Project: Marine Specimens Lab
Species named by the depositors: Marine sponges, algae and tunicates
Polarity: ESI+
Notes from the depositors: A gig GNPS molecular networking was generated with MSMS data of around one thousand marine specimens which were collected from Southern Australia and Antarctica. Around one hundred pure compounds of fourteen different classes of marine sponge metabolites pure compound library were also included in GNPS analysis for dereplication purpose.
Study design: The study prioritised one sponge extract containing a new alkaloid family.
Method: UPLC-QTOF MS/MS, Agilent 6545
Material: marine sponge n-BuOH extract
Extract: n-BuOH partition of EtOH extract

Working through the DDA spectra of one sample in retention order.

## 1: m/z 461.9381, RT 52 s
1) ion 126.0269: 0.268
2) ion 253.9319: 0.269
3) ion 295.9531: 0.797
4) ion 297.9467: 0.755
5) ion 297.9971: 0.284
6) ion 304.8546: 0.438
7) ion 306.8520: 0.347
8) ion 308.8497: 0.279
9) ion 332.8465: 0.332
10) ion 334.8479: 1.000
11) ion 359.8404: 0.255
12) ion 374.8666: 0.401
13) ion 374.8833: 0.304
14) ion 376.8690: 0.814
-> No confident match or formula.

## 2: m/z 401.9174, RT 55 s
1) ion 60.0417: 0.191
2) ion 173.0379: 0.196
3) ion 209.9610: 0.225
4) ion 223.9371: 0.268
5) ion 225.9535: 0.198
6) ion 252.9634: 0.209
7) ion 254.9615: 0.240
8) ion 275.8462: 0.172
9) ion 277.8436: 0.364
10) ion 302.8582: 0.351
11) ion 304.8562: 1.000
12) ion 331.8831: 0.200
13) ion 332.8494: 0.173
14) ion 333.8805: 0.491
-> No annotation.

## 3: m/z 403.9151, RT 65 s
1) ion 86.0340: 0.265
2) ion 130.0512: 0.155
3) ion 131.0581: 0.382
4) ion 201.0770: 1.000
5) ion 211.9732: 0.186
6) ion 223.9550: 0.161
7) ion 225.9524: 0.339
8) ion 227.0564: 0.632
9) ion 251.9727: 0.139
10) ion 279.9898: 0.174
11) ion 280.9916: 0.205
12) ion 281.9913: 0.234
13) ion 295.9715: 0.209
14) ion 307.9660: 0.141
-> Unassigned.

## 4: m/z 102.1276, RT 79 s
1) ion 50.0171: 0.144
2) ion 51.0082: 0.349
3) ion 56.9336: 0.120
4) ion 57.9302: 0.031
5) ion 58.0649: 1.000 [C3H8N+]
6) ion 63.9946: 0.063
7) ion 74.9221: 0.167
-> Ion C6H16N+, likely [M+H]+ of C6H15N; structure open. Class: Organonitrogen compounds. (p = 0.98).
Chance of each structure for C6H15N [M+H]+: Triethylamine, CCN(CC)CC (0.43); 1,3-Dimethylbutylamine, CC(C)CC(C)N (0.08); N,N-dimethylbutylamine, CCCCN(C)C (0.06); hexylamine, CCCCCCN (0.05); other (0.38)

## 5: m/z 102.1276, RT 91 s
1) ion 50.0151: 0.120
2) ion 51.0232: 0.499
3) ion 58.0657: 1.000 [C3H8N+]
4) ion 60.9883: 0.085
5) ion 77.0422: 0.166
-> Ion C6H16N+, likely [M+H]+ of C6H15N; structure open. Class: Organonitrogen compounds. (p = 0.95).
Chance of each structure for C6H15N [M+H]+: Triethylamine, CCN(CC)CC (0.38); 1,3-Dimethylbutylamine, CC(C)CC(C)N (0.10); N,N-dimethylbutylamine, CCCCN(C)C (0.07); other (0.45)

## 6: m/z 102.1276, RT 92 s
1) ion 50.0133: 0.244
2) ion 51.0274: 0.059
3) ion 58.0649: 1.000 [C3H8N+]
4) ion 77.0107: 0.078
-> Ion C6H16N+, likely [M+H]+ of C6H15N; structure open. Class: Organonitrogen compounds. (p = 0.97).
Chance of each structure for C6H15N [M+H]+: Triethylamine, CCN(CC)CC (0.38); Dipropylamine, CCCNCCC (0.10); 1,3-Dimethylbutylamine, CC(C)CC(C)N (0.09); N,N-dimethylbutylamine, CCCCN(C)C (0.08); other (0.35)

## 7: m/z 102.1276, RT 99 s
1) ion 51.0217: 0.073
2) ion 58.0654: 1.000 [C3H8N+]
3) ion 60.9840: 0.112
4) ion 74.9199: 0.030
5) ion 77.0365: 0.103
-> Ion C6H16N+, likely [M+H]+ of C6H15N; structure open. Class: Organonitrogen compounds. (p = 0.97).
Chance of each structure for C6H15N [M+H]+: Triethylamine, CCN(CC)CC (0.38); 1,3-Dimethylbutylamine, CC(C)CC(C)N (0.09); Dipropylamine, CCCNCCC (0.08); N,N-dimethylbutylamine, CCCCN(C)C (0.06); other (0.39)

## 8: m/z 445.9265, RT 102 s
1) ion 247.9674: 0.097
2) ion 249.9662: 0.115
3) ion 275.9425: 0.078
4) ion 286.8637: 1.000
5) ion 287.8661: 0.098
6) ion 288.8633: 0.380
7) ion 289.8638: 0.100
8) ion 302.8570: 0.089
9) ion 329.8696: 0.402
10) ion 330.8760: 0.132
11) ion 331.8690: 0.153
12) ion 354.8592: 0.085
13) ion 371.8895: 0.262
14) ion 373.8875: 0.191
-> Not annotated.

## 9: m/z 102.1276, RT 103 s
1) ion 51.0250: 0.162
2) ion 58.0663: 1.000 [C3H8N+]
3) ion 59.0644: 0.154
4) ion 63.0224: 0.226
5) ion 88.9334: 0.068
-> Ion C6H16N+, likely [M+H]+ of C6H15N; structure open. Class: Organonitrogen compounds. (p = 0.98).
Chance of each structure for C6H15N [M+H]+: Triethylamine, CCN(CC)CC (0.38); Dipropylamine, CCCNCCC (0.10); 1,3-Dimethylbutylamine, CC(C)CC(C)N (0.10); N,N-dimethylbutylamine, CCCCN(C)C (0.07); other (0.35)

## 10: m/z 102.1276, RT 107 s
1) ion 55.9347: 0.161
2) ion 58.0649: 1.000 [C3H8N+]
3) ion 60.9884: 0.072
4) ion 74.9206: 0.043
-> Ion C6H16N+, likely [M+H]+ of C6H15N; structure open. Class: Organonitrogen compounds. (p = 0.97).
Chance of each structure for C6H15N [M+H]+: Triethylamine, CCN(CC)CC (0.38); 1,3-Dimethylbutylamine, CC(C)CC(C)N (0.09); 4-methylpentan-1-amine, CC(C)CCCN (0.08); N,N-dimethylbutylamine, CCCCN(C)C (0.07); other (0.38)

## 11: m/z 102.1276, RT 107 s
1) ion 51.0221: 0.435
2) ion 58.0648: 1.000 [C3H8N+]
3) ion 60.9879: 0.148
4) ion 77.0146: 0.200
-> Ion C6H16N+, likely [M+H]+ of C6H15N; structure open. Class: Organonitrogen compounds. (p = 0.96).
Chance of each structure for C6H15N [M+H]+: Triethylamine, CCN(CC)CC (0.38); 1,3-Dimethylbutylamine, CC(C)CC(C)N (0.09); N,N-dimethylbutylamine, CCCCN(C)C (0.08); hexylamine, CCCCCCN (0.07); other (0.38)

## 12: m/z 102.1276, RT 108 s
1) ion 52.0260: 0.210
2) ion 58.0652: 1.000 [C3H8N+]
3) ion 74.9271: 0.179
4) ion 75.0070: 0.207
-> Ion C6H16N+, likely [M+H]+ of C6H15N; structure open. Class: Organonitrogen compounds. (p = 0.97).
Chance of each structure for C6H15N [M+H]+: Triethylamine, CCN(CC)CC (0.38); Dipropylamine, CCCNCCC (0.10); 1,3-Dimethylbutylamine, CC(C)CC(C)N (0.09); N,N-dimethylbutylamine, CCCCN(C)C (0.07); other (0.36)

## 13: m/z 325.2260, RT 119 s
1) ion 56.0498: 0.044 [C3H6N+]
2) ion 58.0648: 0.107 [C3H8N+]
3) ion 65.0392: 0.049 [C5H5+]
4) ion 72.0799: 0.017 [C4H10N+]
5) ion 84.0809: 0.184 [C5H10N+]
6) ion 85.0862: 0.019
7) ion 86.0964: 0.705 [C5H12N+]
8) ion 87.1003: 0.063
9) ion 91.0546: 1.000 [C7H7+ benzyl/tropylium]
10) ion 92.0571: 0.081
11) ion 105.0318: 0.015
12) ion 148.1103: 0.017
13) ion 162.0944: 0.012
14) ion 212.1266: 0.013
-> [M]+, C21H29N2O, CC[N+](CC)(CC(=O)Nc1c(C)cccc1C)Cc1ccccc1, Denatonium [level 2] Stereochemistry is not determined. Class: Carboxylic acids and derivatives.

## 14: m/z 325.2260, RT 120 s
1) ion 56.0489: 0.069 [C3H6N+]
2) ion 58.0658: 0.094 [C3H8N+]
3) ion 65.0368: 0.121
4) ion 71.0737: 0.031
5) ion 72.0793: 0.047 [C4H10N+]
6) ion 84.0470: 0.024
7) ion 84.0806: 0.386 [C5H10N+]
8) ion 86.0971: 0.862 [C5H12N+]
9) ion 87.0985: 0.063
10) ion 91.0542: 1.000 [C7H7+ benzyl/tropylium]
11) ion 92.0571: 0.187
12) ion 148.1081: 0.051
13) ion 156.0393: 0.023
14) ion 202.9372: 0.031
-> Putatively Denatonium (C21H29N2O, [M]+): CC[N+](CC)(CC(=O)Nc1c(C)cccc1C)Cc1ccccc1 Stereochemistry is not determined. Compound class: Organic acids and derivatives / Carboxylic acids and derivatives.

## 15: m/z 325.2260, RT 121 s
1) ion 56.0512: 0.067
2) ion 58.0647: 0.096 [C3H8N+]
3) ion 60.0799: 0.069
4) ion 64.0559: 0.028
5) ion 65.0392: 0.057 [C5H5+]
6) ion 84.0805: 0.289 [C5H10N+]
7) ion 86.0957: 1.000 [C5H12N+]
8) ion 91.0550: 0.876 [C7H7+ benzyl/tropylium]
9) ion 92.0572: 0.056
10) ion 117.0538: 0.090
11) ion 134.0516: 0.028
12) ion 150.1279: 0.032
13) ion 223.8311: 0.029
14) ion 238.2192: 0.053
-> C21H29N2O, seen as [M]+. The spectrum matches Denatonium, CC[N+](CC)(CC(=O)Nc1c(C)cccc1C)Cc1ccccc1 (MSI level 2).

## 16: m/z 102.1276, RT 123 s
1) ion 51.0247: 0.134
2) ion 58.0655: 1.000 [C3H8N+]
3) ion 60.9849: 0.252
4) ion 62.9862: 0.252
5) ion 74.9219: 0.127
-> Ion C6H16N+, likely [M+H]+ of C6H15N; structure open. (p = 0.97).
Chance of each structure for C6H15N [M+H]+: Triethylamine, CCN(CC)CC (0.38); 1,3-Dimethylbutylamine, CC(C)CC(C)N (0.10); hexylamine, CCCCCCN (0.08); N,N-dimethylbutylamine, CCCCN(C)C (0.08); other (0.36)

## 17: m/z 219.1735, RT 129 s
1) ion 55.0550: 0.324 [C4H7+]
2) ion 67.0546: 0.326 [C5H7+]
3) ion 77.0409: 0.278
4) ion 79.0549: 0.465 [C6H7+]
5) ion 91.0540: 0.865 [C7H7+]
6) ion 93.0701: 0.397 [C7H9+]
7) ion 103.0532: 0.394 [C8H7+]
8) ion 105.0701: 1.000 [C8H9+]
9) ion 107.0854: 0.274 [C8H11+]
10) ion 116.0613: 0.352
11) ion 119.0850: 0.588 [C9H11+]
12) ion 131.0848: 0.816 [C10H11+]
13) ion 133.1030: 0.570
14) ion 146.1078: 0.265
-> The ion is C15H23O+. (p = 1.00)

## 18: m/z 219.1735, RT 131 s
1) ion 53.0359: 0.249
2) ion 69.0701: 0.312 [C5H9+]
3) ion 77.0387: 0.613 [C6H5+]
4) ion 91.0549: 1.000 [C7H7+]
5) ion 93.0682: 0.361
6) ion 104.0613: 0.316
7) ion 105.0687: 0.406 [C8H9+]
8) ion 117.0689: 0.391 [C9H9+]
9) ion 119.0851: 0.322 [C9H11+]
10) ion 121.1016: 0.339 [C9H13+]
11) ion 127.0524: 0.253
12) ion 140.9182: 0.386
13) ion 145.0994: 0.359
14) ion 147.0859: 0.271
-> The ion is C15H23O+. (p = 1.00).
Chance of each structure for C15H24O2 [M+H-H2O]+: 3,5-Di-tert-butyl-4-hydroxybenzyl alcohol, CC(C)(C)c1cc(CO)cc(C(C)(C)C)c1O (0.12); other (0.88)

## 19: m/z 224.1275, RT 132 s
1) ion 55.0543: 0.486 [C4H7+]
2) ion 67.0556: 0.366 [C5H7+]
3) ion 69.0331: 0.491 [C4H5O+]
4) ion 77.0391: 0.525 [C6H5+]
5) ion 79.0539: 0.474 [C6H7+]
6) ion 80.0502: 0.268 [C5H6N+]
7) ion 96.0795: 0.427 [C6H10N+]
8) ion 105.0695: 0.712 [C8H9+]
9) ion 106.0665: 0.328 [C7H8N+]
10) ion 107.0711: 0.585 [C4H11O3+]
11) ion 108.0596: 0.269
12) ion 121.0863: 0.225 [C5H13O3+]
13) ion 122.0956: 1.000 [C8H12N+]
14) ion 148.0761: 0.739 [C9H10NO+]
-> The ion is C12H18NO3+. (p = 0.99)

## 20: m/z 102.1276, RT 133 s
1) ion 51.0222: 0.117
2) ion 57.9350: 0.046
3) ion 58.0637: 1.000 [C3H8N+]
4) ion 71.9911: 0.077
5) ion 74.9210: 0.178
6) ion 77.0408: 0.054
-> Ion C6H16N+, likely [M+H]+ of C6H15N; structure open. Class: Organonitrogen compounds. (p = 0.91).
Chance of each structure: Triethylamine, CCN(CC)CC as [M+H]+ (0.40); trimethyl(propyl)azanium, CCC[N+](C)(C)C as [M]+ (0.22); N,N-dimethylbutylamine, CCCCN(C)C as [M+H]+ (0.05); diethyl(dimethyl)azanium, CC[N+](C)(C)CC as [M]+ (0.04); other (0.29)

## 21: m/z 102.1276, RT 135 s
1) ion 51.0245: 0.113
2) ion 53.0378: 0.118
3) ion 58.0641: 1.000 [C3H8N+]
4) ion 61.0056: 0.266
5) ion 74.9212: 0.071
-> Ion C6H16N+, likely [M+H]+ of C6H15N; structure open. (p = 0.97).
Chance of each structure for C6H15N [M+H]+: Triethylamine, CCN(CC)CC (0.38); 1,3-Dimethylbutylamine, CC(C)CC(C)N (0.10); Dipropylamine, CCCNCCC (0.10); N,N-dimethylbutylamine, CCCCN(C)C (0.07); other (0.35)

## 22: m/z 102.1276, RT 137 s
1) ion 51.0249: 0.053
2) ion 51.0301: 0.025
3) ion 58.0653: 1.000 [C3H8N+]
4) ion 62.9790: 0.128
-> Ion C6H16N+, likely [M+H]+ of C6H15N; structure open. Class: Organonitrogen compounds. (p = 0.97).
Chance of each structure for C6H15N [M+H]+: Triethylamine, CCN(CC)CC (0.38); 1,3-Dimethylbutylamine, CC(C)CC(C)N (0.10); 4-methylpentan-1-amine, CC(C)CCCN (0.08); N,N-dimethylbutylamine, CCCCN(C)C (0.07); other (0.37)

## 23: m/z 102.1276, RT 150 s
1) ion 51.0215: 0.254
2) ion 58.0660: 1.000 [C3H8N+]
3) ion 60.0046: 0.301
4) ion 60.9872: 0.229
5) ion 74.9323: 0.159
-> Ion C6H16N+, likely [M+H]+ of C6H15N; structure open. Class: Organonitrogen compounds. (p = 0.95).
Chance of each structure for C6H15N [M+H]+: Triethylamine, CCN(CC)CC (0.30); 1,3-Dimethylbutylamine, CC(C)CC(C)N (0.10); N,N-dimethylbutylamine, CCCCN(C)C (0.07); other (0.53)

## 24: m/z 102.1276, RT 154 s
1) ion 55.9326: 0.199
2) ion 58.0651: 1.000 [C3H8N+]
3) ion 59.0673: 0.299
4) ion 64.0311: 0.129
5) ion 74.9227: 0.105
-> Ion C6H16N+, likely [M+H]+ of C6H15N; structure open. (p = 0.97).
Chance of each structure for C6H15N [M+H]+: Triethylamine, CCN(CC)CC (0.37); 1,3-Dimethylbutylamine, CC(C)CC(C)N (0.10); Dipropylamine, CCCNCCC (0.09); N,N-dimethylbutylamine, CCCCN(C)C (0.08); hexylamine, CCCCCCN (0.08); other (0.28)

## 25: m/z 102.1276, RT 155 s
1) ion 51.0197: 0.162
2) ion 58.0645: 1.000 [C3H8N+]
3) ion 62.9811: 0.176
4) ion 76.0396: 0.028
5) ion 77.0385: 0.092
-> Ion C6H16N+, likely [M+H]+ of C6H15N; structure open. Class: Organonitrogen compounds. (p = 0.97).
Chance of each structure for C6H15N [M+H]+: Triethylamine, CCN(CC)CC (0.38); Dipropylamine, CCCNCCC (0.10); 1,3-Dimethylbutylamine, CC(C)CC(C)N (0.10); N,N-dimethylbutylamine, CCCCN(C)C (0.07); other (0.35)

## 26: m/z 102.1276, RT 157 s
1) ion 51.0200: 0.102
2) ion 58.0650: 1.000 [C3H8N+]
3) ion 59.0678: 0.147
4) ion 62.9806: 0.099
5) ion 74.9162: 0.038
-> Ion C6H16N+, likely [M+H]+ of C6H15N; structure open. Class: Organonitrogen compounds. (p = 0.97).
Chance of each structure for C6H15N [M+H]+: Triethylamine, CCN(CC)CC (0.38); Dipropylamine, CCCNCCC (0.10); 1,3-Dimethylbutylamine, CC(C)CC(C)N (0.08); N,N-dimethylbutylamine, CCCCN(C)C (0.08); other (0.36)

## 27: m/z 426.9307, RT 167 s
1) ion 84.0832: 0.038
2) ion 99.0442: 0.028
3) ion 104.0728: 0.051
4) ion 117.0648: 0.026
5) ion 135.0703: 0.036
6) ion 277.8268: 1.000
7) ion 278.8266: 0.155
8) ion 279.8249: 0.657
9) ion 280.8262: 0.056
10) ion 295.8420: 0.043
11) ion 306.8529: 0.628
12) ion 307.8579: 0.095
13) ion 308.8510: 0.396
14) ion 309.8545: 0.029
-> No confident match or formula.

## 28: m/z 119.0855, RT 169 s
1) ion 51.0238: 1.000 [C4H3+]
2) ion 52.0310: 0.105
3) ion 53.0400: 0.240 [C4H5+]
4) ion 54.0455: 0.035
5) ion 65.0398: 0.703 [C5H5+]
6) ion 77.0392: 0.777 [C6H5+]
7) ion 78.0474: 0.341
8) ion 79.0541: 0.136 [C6H7+]
9) ion 91.0547: 0.368 [C7H7+]
10) ion 92.0600: 0.117
11) ion 102.0511: 0.053
12) ion 103.0558: 0.216
13) ion 104.0647: 0.065
14) ion 115.0503: 0.111
-> The ion is C9H11+. (p = 0.99)

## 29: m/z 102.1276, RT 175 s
1) ion 53.0354: 0.300
2) ion 58.0661: 1.000 [C3H8N+]
3) ion 72.0823: 0.188
4) ion 74.9198: 0.505
5) ion 76.9366: 0.025
-> Ion C6H16N+, likely [M+H]+ of C6H15N; structure open. Class: Organonitrogen compounds. (p = 0.97).
Chance of each structure for C6H15N [M+H]+: Triethylamine, CCN(CC)CC (0.41); hexylamine, CCCCCCN (0.11); N,N-dimethylbutylamine, CCCCN(C)C (0.10); other (0.38)

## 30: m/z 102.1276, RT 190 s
1) ion 58.0654: 1.000 [C3H8N+]
2) ion 60.0833: 0.293
3) ion 65.0394: 0.227
4) ion 74.9199: 0.118
-> Ion C6H16N+, likely [M+H]+ of C6H15N; structure open. Class: Organonitrogen compounds. (p = 0.95).
Chance of each structure for C6H15N [M+H]+: 4-methylpentan-1-amine, CC(C)CCCN (0.28); 1,3-Dimethylbutylamine, CC(C)CC(C)N (0.11); Diisopropylamine, CC(C)NC(C)C (0.08); other (0.53)

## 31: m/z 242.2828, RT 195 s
1) ion 55.0540: 0.036
2) ion 57.0346: 0.150
3) ion 57.0705: 1.000 [C4H9+]
4) ion 60.0796: 0.059 [C3H10N+]
5) ion 73.0287: 0.055
6) ion 84.0821: 0.070
7) ion 86.0585: 0.079
8) ion 91.0536: 0.090
9) ion 98.0560: 0.015
10) ion 105.0456: 0.092
11) ion 106.0642: 0.078
12) ion 199.1129: 0.020
13) ion 229.0975: 0.062
-> The ion is C16H36N+. Class: Organonitrogen compounds. (p = 1.00)

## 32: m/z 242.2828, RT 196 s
1) ion 55.0537: 0.226 [C4H7+]
2) ion 56.8982: 0.024
3) ion 57.0706: 1.000 [C4H9+]
4) ion 70.0636: 0.063
5) ion 85.0291: 0.064
6) ion 91.0538: 0.086
7) ion 108.0388: 0.117
8) ion 213.1113: 0.018
-> The ion is C16H36N+. Class: Organonitrogen compounds. (p = 1.00)

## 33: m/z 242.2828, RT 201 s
1) ion 57.0703: 1.000 [C4H9+]
2) ion 84.0442: 0.110
3) ion 122.1036: 0.025
4) ion 165.0768: 0.046
-> The ion is C16H36N+. Class: Organonitrogen compounds. (p = 1.00)
